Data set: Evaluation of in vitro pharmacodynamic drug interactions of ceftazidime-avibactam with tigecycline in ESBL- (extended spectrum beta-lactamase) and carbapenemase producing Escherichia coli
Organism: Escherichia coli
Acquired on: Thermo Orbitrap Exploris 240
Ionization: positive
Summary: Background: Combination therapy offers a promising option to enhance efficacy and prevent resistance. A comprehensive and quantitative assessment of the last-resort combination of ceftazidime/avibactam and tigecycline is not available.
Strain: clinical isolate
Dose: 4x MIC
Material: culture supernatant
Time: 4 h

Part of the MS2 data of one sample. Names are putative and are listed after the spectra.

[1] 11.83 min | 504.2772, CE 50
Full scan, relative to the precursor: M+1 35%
strong (>30%): 70.0650 [C4H8N+] 84.0807 [C5H10N+] 86.0966 [C5H12N+]
medium (5-30%): 61.0927 74.0229 [C2H4NO2+] 74.0600 [C3H8NO+] 84.0447 [C4H6NO+] 129.1024 [C6H13N2O+] 136.9386 174.9556 175.1195 [C6H15N4O2+] 187.1420 290.1438 444.3202 504.2810 [C20H38N7O8+ (precursor)]
[2] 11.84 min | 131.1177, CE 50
strong (>30%): 69.0698 [C5H9+] 86.0964 [C5H12N+] 103.0545 114.0916 [C6H12NO+]
medium (5-30%): 41.0385 [C3H5+] 46.0287 [CH4NO+] 58.0288 [C2H4NO+] 70.9243 72.0810 [C4H10N+] 76.0632 84.0447 84.0808 [C5H10N+] 85.0475 85.0842 89.9313 131.1178 [C6H15N2O+ (precursor)]
[3] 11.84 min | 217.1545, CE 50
strong (>30%): 72.0807 [C4H10N+]
medium (5-30%): 55.0542 [C4H7+] 56.0495 [C3H6N+] 70.0653 [C4H8N+] 84.0442 [C4H6NO+] 110.9302 125.0709 171.0766
weak (<5%): 109.8711 154.0501
[4] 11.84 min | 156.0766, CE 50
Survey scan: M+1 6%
strong (>30%): 110.0712 [C5H8N3+ histidine immonium]
medium (5-30%): 83.0602 [C4H7N2+ from *Cc1cnc[nH]1] 93.0446 [C5H5N2+] 95.0603 [C5H7N2+] 156.0767 [C6H10N3O2+ (precursor)]
weak (<5%): 82.0524
[5] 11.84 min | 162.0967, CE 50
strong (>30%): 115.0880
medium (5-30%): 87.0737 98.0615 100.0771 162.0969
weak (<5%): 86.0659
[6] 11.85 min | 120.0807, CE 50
strong (>30%): 56.0494 [C3H6N+] 74.0599 103.0541 [C8H7+] 120.0807 [C8H10N+ (precursor)]
medium (5-30%): 91.0543 [C7H7+] 93.0696 [C7H9+] 102.0548
weak (<5%): 42.0337 57.0334 77.0384 [C6H5+] 84.0444 95.0492 105.0446 118.0653
[7] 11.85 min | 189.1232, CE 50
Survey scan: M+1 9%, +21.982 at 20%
strong (>30%): 44.0495 [C2H6N+] 72.0808 [C4H10N+] 86.0601 [C4H8NO+] 86.0964 [C5H12N+]
medium (5-30%): 60.0223 69.0697 [C5H9+] 88.8998
[8] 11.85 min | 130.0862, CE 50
strong (>30%): 84.0443 [C4H6NO+] 84.0807 [C5H10N+]
medium (5-30%): 41.0385 [C3H5+] 56.0495 [C3H6N+] 130.0864 [C6H12NO2+ (precursor)]
weak (<5%): 40.9466 70.0654 85.0845

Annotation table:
1 (504.2772): Ion C20H38N7O8+, likely [M+H]+ of C20H37N7O8; structure open.
2 (131.1177): Ion C6H15N2O+, likely [M+H]+ of C6H14N2O; structure open. Class: Carboxylic acids and derivatives. Confidence 0.97.
Candidates for C6H14N2O [M+H]+, with the chance of each: N-(5-aminopentyl)formamide, NCCCCCNC=O 45%; none of these 55%
3 (217.1545): Ion C10H21N2O3+, likely [M+H]+ of C10H20N2O3; structure open. Class: Carboxylic acids and derivatives. Confidence 0.94.
4 (156.0766): histidine, C6H9N3O2, [M+H]+, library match (level 2). SMILES NC(Cc1cnc[nH]1)C(=O)O. Compound class: Organic acids and derivatives > Carboxylic acids and derivatives.
5 (162.0967): Unassigned.
6 (120.0807): Composition C8H10N+; not identified further. May be an in-source fragment.
7 (189.1232): Composition C8H17N2O3+; not identified further. Class: Carboxylic acids and derivatives. May be an in-source fragment. Confidence 1.00.
8 (130.0862): Composition C6H12NO2+; not identified further. Class: Carboxylic acids and derivatives. May be an in-source fragment.
